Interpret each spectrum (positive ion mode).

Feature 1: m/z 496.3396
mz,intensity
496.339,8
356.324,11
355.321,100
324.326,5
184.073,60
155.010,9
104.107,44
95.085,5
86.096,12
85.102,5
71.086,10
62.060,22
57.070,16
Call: Ion formula C24H51NO7P+; adduct and structure open. Observed at 7.1 min.
Assigned peaks: 57.070 C4H9+ | 62.060 C2H8NO+ | 71.086 C5H11+ | 85.102 C6H13+ | 86.096 C5H12N+ | 95.085 C7H11+ | 104.107 C5H14NO+ | 155.010 C3H8O5P+ | 184.073 C5H15NO4P+ | 324.326 C21H42NO+ | 355.321 C22H43O3+ | 496.339 C24H51NO7P+ (precursor)

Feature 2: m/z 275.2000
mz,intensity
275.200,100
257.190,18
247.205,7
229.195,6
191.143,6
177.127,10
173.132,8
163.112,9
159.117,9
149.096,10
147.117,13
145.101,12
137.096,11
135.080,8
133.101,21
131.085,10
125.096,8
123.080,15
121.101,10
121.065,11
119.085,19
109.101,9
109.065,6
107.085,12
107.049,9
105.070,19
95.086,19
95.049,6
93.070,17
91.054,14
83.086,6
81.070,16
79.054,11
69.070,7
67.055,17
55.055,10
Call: Ion formula C18H27O2+; adduct and structure open. Observed at 7.4 min.
Assigned peaks: 55.055 C4H7+ | 67.055 C5H7+ | 69.070 C5H9+ | 79.054 C6H7+ | 81.070 C6H9+ | 83.086 C6H11+ | 91.054 C7H7+ | 93.070 C7H9+ | 95.049 C6H7O+ | 95.086 C7H11+ | 105.070 C8H9+ | 107.049 C7H7O+ | 107.085 C8H11+ | 109.065 C7H9O+ | 109.101 C8H13+ | 119.085 C9H11+ | 121.065 C8H9O+ | 121.101 C9H13+ | 123.080 C8H11O+ | 125.096 C8H13O+ | 131.085 C10H11+ | 133.101 C10H13+ | 135.080 C9H11O+ | 137.096 C9H13O+ | 145.101 C11H13+ | 147.117 C11H15+ | 149.096 C10H13O+ | 159.117 C12H15+ | 163.112 C11H15O+ | 173.132 C13H17+ | 177.127 C12H17O+ | 191.143 C13H19O+ | 229.195 C17H25+ | 247.205 C17H27O+ | 257.190 C18H25O+ | 275.200 C18H27O2+ (precursor)

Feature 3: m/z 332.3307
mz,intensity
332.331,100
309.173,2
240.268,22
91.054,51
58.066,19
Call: Ion formula C23H42N+; adduct and structure open. Observed at 7.3 min.
Assigned peaks: 58.066 C3H8N+ | 91.054 C7H7+ | 240.268 C16H34N+ | 332.331 C23H42N+ (precursor)

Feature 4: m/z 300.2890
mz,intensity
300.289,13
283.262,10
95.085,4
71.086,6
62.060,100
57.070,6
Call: Putatively Palmitoylethanolamide (C18H37NO2, [M+H]+): CCCCCCCCCCCCCCCC(=O)NCCO Chain, branch and double-bond positions are not determined. Observed at 7.3 min.
Assigned peaks: 57.070 C4H9+ | 62.060 C2H8NO+ | 71.086 C5H11+ | 95.085 C7H11+ | 283.262 C18H35O2+ | 300.289 C18H38NO2+ (precursor)

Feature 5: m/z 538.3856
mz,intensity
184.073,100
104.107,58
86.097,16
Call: LPC 19:0, C27H56NO7P, [M+H]+; lysophosphatidylcholine by its class-specific fragments. Branching and the place of the chain on the backbone are not determined. Observed at 7.1 min.
Assigned peaks: 86.097 C5H12N+ | 104.107 C5H14NO+ | 184.073 C5H15NO4P+

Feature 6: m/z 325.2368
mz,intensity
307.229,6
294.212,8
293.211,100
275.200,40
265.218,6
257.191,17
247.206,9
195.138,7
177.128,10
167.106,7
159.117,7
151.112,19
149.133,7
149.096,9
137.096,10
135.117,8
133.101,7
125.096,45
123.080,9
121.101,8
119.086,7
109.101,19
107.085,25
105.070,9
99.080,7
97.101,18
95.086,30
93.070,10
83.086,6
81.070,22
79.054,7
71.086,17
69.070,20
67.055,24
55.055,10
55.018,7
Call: C19H33O4+; most likely C19H32O4 as [M+H]+. No structure assigned. Observed at 7.2 min.
Assigned peaks: 55.018 C3H3O+ | 55.055 C4H7+ | 67.055 C5H7+ | 69.070 C5H9+ | 71.086 C5H11+ | 79.054 C6H7+ | 81.070 C6H9+ | 83.086 C6H11+ | 93.070 C7H9+ | 95.086 C7H11+ | 97.101 C7H13+ | 99.080 C6H11O+ | 105.070 C8H9+ | 107.085 C8H11+ | 109.101 C8H13+ | 119.086 C9H11+ | 121.101 C9H13+ | 123.080 C8H11O+ | 125.096 C8H13O+ | 133.101 C10H13+ | 135.117 C10H15+ | 137.096 C9H13O+ | 149.096 C10H13O+ | 149.133 C11H17+ | 151.112 C10H15O+ | 159.117 C12H15+ | 167.106 C10H15O2+ | 177.128 C12H17O+ | 195.138 C12H19O2+ | 247.206 C17H27O+ | 275.200 C18H27O2+ | 293.211 C18H29O3+

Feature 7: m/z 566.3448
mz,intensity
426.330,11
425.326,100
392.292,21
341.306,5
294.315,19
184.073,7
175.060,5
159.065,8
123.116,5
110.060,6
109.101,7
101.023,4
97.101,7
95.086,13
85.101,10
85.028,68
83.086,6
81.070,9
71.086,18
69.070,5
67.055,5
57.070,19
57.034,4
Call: Ion formula C27H53NO9P+; adduct and structure open. Observed at 7.1 min.
Assigned peaks: 57.034 C3H5O+ | 57.070 C4H9+ | 67.055 C5H7+ | 69.070 C5H9+ | 71.086 C5H11+ | 81.070 C6H9+ | 83.086 C6H11+ | 85.028 C4H5O2+ | 85.101 C6H13+ | 95.086 C7H11+ | 97.101 C7H13+ | 101.023 C4H5O3+ | 109.101 C8H13+ | 110.060 C6H8NO+ | 123.116 C9H15+ | 159.065 C7H11O4+ | 175.060 C7H11O5+ | 184.073 C5H15NO4P+ | 294.315 C20H40N+ | 392.292 C20H43NO4P+ | 425.326 C25H45O5+

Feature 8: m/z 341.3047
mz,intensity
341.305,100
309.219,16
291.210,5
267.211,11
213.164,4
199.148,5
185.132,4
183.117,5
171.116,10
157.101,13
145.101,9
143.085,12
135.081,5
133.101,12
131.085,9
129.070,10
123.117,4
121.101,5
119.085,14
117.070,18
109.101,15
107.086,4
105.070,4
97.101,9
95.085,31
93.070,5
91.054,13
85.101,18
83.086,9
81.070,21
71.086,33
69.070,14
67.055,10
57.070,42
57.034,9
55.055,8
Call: Ion formula C21H41O3+; adduct and structure open. Observed at 7.2 min.
Assigned peaks: 55.055 C4H7+ | 57.034 C3H5O+ | 57.070 C4H9+ | 67.055 C5H7+ | 69.070 C5H9+ | 71.086 C5H11+ | 81.070 C6H9+ | 83.086 C6H11+ | 85.101 C6H13+ | 91.054 C7H7+ | 93.070 C7H9+ | 95.085 C7H11+ | 97.101 C7H13+ | 105.070 C8H9+ | 107.086 C8H11+ | 109.101 C8H13+ | 117.070 C9H9+ | 119.085 C9H11+ | 121.101 C9H13+ | 123.117 C9H15+ | 131.085 C10H11+ | 133.101 C10H13+ | 135.081 C9H11O+ | 145.101 C11H13+ | 341.305 C21H41O3+ (precursor)

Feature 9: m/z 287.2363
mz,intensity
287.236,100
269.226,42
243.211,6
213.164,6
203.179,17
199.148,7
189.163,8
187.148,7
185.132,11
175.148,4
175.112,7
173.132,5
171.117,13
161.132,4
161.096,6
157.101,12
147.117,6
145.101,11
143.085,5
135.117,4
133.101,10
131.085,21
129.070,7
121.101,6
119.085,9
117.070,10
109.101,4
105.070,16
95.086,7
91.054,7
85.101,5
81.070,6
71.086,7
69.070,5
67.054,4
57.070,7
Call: Ion formula C20H31O+; adduct and structure open. Observed at 7.4 min.
Assigned peaks: 57.070 C4H9+ | 67.054 C5H7+ | 69.070 C5H9+ | 71.086 C5H11+ | 81.070 C6H9+ | 85.101 C6H13+ | 91.054 C7H7+ | 95.086 C7H11+ | 105.070 C8H9+ | 109.101 C8H13+ | 117.070 C9H9+ | 119.085 C9H11+ | 121.101 C9H13+ | 129.070 C10H9+ | 131.085 C10H11+ | 133.101 C10H13+ | 135.117 C10H15+ | 143.085 C11H11+ | 145.101 C11H13+ | 147.117 C11H15+ | 157.101 C12H13+ | 161.096 C11H13O+ | 161.132 C12H17+ | 171.117 C13H15+ | 173.132 C13H17+ | 175.112 C12H15O+ | 175.148 C13H19+ | 185.132 C14H17+ | 187.148 C14H19+ | 189.163 C14H21+ | 199.148 C15H19+ | 203.179 C15H23+ | 213.164 C16H21+ | 243.211 C18H27+ | 269.226 C20H29+ | 287.236 C20H31O+ (precursor)

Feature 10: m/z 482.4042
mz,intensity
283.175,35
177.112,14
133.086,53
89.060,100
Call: C25H56NO7+; most likely C25H52O7 as [M+NH4]+. No structure assigned. Observed at 7.4 min.
Ranked candidates for C25H52O7 [M+NH4]+: 28% CCCCCCCCCCCCCOCCOCCOCCOCCOCCOCCO | 6% CCCCCCCCCCCC(C)OCCOCCOCCOCCOCCOCCO (in silico) | 66% other
Assigned peaks: 283.175 C12H27O7+

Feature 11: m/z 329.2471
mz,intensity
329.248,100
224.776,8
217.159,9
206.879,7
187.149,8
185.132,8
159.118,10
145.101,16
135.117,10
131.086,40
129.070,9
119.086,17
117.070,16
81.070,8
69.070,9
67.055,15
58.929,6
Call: Ion formula C22H33O2+; adduct and structure open. Observed at 7.1 min.
Assigned peaks: 67.055 C5H7+ | 69.070 C5H9+ | 81.070 C6H9+ | 117.070 C9H9+ | 119.086 C9H11+ | 129.070 C10H9+ | 131.086 C10H11+ | 135.117 C10H15+ | 145.101 C11H13+ | 159.118 C12H15+ | 185.132 C14H17+ | 187.149 C14H19+ | 217.159 C15H21O+ | 329.248 C22H33O2+ (precursor)

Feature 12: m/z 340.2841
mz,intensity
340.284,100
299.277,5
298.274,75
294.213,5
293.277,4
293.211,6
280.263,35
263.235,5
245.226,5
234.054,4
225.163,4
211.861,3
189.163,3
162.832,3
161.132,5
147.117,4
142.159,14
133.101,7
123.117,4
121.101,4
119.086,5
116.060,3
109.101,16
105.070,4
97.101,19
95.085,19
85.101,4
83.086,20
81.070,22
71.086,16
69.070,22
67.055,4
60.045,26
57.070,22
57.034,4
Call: Ion formula C20H38NO3+; adduct and structure open. Observed at 7.3 min.
Assigned peaks: 57.034 C3H5O+ | 57.070 C4H9+ | 60.045 C2H6NO+ | 67.055 C5H7+ | 69.070 C5H9+ | 71.086 C5H11+ | 81.070 C6H9+ | 83.086 C6H11+ | 85.101 C6H13+ | 95.085 C7H11+ | 97.101 C7H13+ | 105.070 C8H9+ | 109.101 C8H13+ | 119.086 C9H11+ | 121.101 C9H13+ | 123.117 C9H15+ | 133.101 C10H13+ | 142.159 C9H20N+ | 147.117 C11H15+ | 161.132 C12H17+ | 245.226 C18H29+ | 280.263 C18H34NO+ | 298.274 C18H36NO2+ | 340.284 C20H38NO3+ (precursor)

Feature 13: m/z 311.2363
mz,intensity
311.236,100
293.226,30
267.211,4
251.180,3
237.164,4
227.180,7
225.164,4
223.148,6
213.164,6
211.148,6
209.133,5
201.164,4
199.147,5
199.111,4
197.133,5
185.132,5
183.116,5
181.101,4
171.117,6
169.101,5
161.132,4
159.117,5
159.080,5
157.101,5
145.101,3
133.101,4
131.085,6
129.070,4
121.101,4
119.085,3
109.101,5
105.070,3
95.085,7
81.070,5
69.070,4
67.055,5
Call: Ion formula C22H31O+; adduct and structure open. Observed at 7.3 min.
Assigned peaks: 67.055 C5H7+ | 69.070 C5H9+ | 81.070 C6H9+ | 95.085 C7H11+ | 105.070 C8H9+ | 109.101 C8H13+ | 119.085 C9H11+ | 121.101 C9H13+ | 129.070 C10H9+ | 131.085 C10H11+ | 133.101 C10H13+ | 145.101 C11H13+ | 157.101 C12H13+ | 159.080 C11H11O+ | 159.117 C12H15+ | 161.132 C12H17+ | 169.101 C13H13+ | 171.117 C13H15+ | 181.101 C14H13+ | 183.116 C14H15+ | 185.132 C14H17+ | 197.133 C15H17+ | 199.111 C14H15O+ | 199.147 C15H19+ | 201.164 C15H21+ | 209.133 C16H17+ | 211.148 C16H19+ | 213.164 C16H21+ | 223.148 C17H19+ | 225.164 C17H21+ | 227.180 C17H23+ | 237.164 C18H21+ | 251.180 C19H23+ | 267.211 C20H27+ | 293.226 C22H29+ | 311.236 C22H31O+ (precursor)

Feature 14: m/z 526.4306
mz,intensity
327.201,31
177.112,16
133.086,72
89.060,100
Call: C27H60NO8+; most likely C27H56O8 as [M+NH4]+. No structure assigned. Observed at 7.4 min.
Ranked candidates for C27H56O8 [M+NH4]+: 19% CCCCCCCCCCCCCOCCOCCOCCOCCOCCOCCOCCO | 10% CCCCCCCCCCCC(C)OCCOCCOCCOCCOCCOCCOCCO (in silico) | 71% other
Assigned peaks: 327.201 C14H31O8+

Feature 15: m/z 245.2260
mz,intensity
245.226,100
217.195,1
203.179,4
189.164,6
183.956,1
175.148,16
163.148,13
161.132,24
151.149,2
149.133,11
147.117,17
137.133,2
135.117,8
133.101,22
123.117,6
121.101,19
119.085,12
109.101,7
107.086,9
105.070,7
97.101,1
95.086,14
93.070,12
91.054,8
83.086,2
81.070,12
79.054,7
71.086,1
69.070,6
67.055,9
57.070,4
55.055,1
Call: Ion formula C18H29+; adduct and structure open. Observed at 7.3 min.
Assigned peaks: 55.055 C4H7+ | 57.070 C4H9+ | 67.055 C5H7+ | 69.070 C5H9+ | 71.086 C5H11+ | 79.054 C6H7+ | 81.070 C6H9+ | 83.086 C6H11+ | 91.054 C7H7+ | 93.070 C7H9+ | 95.086 C7H11+ | 97.101 C7H13+ | 105.070 C8H9+ | 107.086 C8H11+ | 109.101 C8H13+ | 119.085 C9H11+ | 121.101 C9H13+ | 123.117 C9H15+ | 133.101 C10H13+ | 135.117 C10H15+ | 137.133 C10H17+ | 147.117 C11H15+ | 149.133 C11H17+ | 151.149 C11H19+ | 161.132 C12H17+ | 163.148 C12H19+ | 175.148 C13H19+ | 189.164 C14H21+ | 203.179 C15H23+ | 217.195 C16H25+ | 245.226 C18H29+ (precursor)

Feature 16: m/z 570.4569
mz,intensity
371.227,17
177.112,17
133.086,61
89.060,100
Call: C29H64NO9+; most likely C29H60O9 as [M+NH4]+. No structure assigned. Observed at 7.4 min.
Ranked candidates for C29H60O9 [M+NH4]+: 26% CCCCCCCCCCCC(C)OCCOCCOCCOCCOCCOCCOCCOCCO | 14% CCCCCCCCCCCCCOCCOCCOCCOCCOCCOCCOCCOCCO | 4% CCCCCCCCCCC(CC)OCCOCCOCCOCCOCCOCCOCCOCCO (in silico) | 3% CCCCCCC(CCCCCC)OCCOCCOCCOCCOCCOCCOCCOCCO (in silico) | 53% other
Assigned peaks: 89.060 C4H9O2+ | 133.086 C6H13O3+ | 177.112 C8H17O4+ | 371.227 C16H35O9+

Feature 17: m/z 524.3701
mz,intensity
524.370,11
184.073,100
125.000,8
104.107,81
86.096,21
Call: Lipid: LPC 18:0 (C26H54NO7P, [M+H]+). The spectrum gives chain length, not branching or attachment site. Observed at 7.3 min.
Assigned peaks: 86.096 C5H12N+ | 104.107 C5H14NO+ | 125.000 C2H6O4P+ | 184.073 C5H15NO4P+ | 524.370 C26H55NO7P+ (precursor)

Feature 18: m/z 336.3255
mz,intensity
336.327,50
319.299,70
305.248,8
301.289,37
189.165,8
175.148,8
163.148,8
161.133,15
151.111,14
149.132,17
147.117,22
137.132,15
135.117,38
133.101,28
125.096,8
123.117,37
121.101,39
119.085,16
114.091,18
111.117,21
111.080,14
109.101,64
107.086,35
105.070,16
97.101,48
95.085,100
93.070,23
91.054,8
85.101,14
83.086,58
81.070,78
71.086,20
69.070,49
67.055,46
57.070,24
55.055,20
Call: C22H42NO+; most likely C22H41NO as [M+H]+. No structure assigned. Observed at 7.3 min.
Assigned peaks: 55.055 C4H7+ | 57.070 C4H9+ | 67.055 C5H7+ | 69.070 C5H9+ | 71.086 C5H11+ | 81.070 C6H9+ | 83.086 C6H11+ | 85.101 C6H13+ | 91.054 C7H7+ | 93.070 C7H9+ | 95.085 C7H11+ | 97.101 C7H13+ | 105.070 C8H9+ | 107.086 C8H11+ | 109.101 C8H13+ | 111.080 C7H11O+ | 111.117 C8H15+ | 114.091 C6H12NO+ | 119.085 C9H11+ | 121.101 C9H13+ | 123.117 C9H15+ | 125.096 C8H13O+ | 133.101 C10H13+ | 135.117 C10H15+ | 137.132 C10H17+ | 147.117 C11H15+ | 149.132 C11H17+ | 151.111 C10H15O+ | 161.133 C12H17+ | 163.148 C12H19+ | 175.148 C13H19+ | 301.289 C22H37+ | 319.299 C22H39O+ | 336.327 C22H42NO+ (precursor)

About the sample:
Species: Mus musculus
MS platform: Q Exactive
Preparation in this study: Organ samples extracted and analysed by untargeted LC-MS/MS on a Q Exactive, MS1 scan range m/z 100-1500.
Sample metadata: sex: female
Dataset: ABX 3D Mouse Plates 22-28
Repository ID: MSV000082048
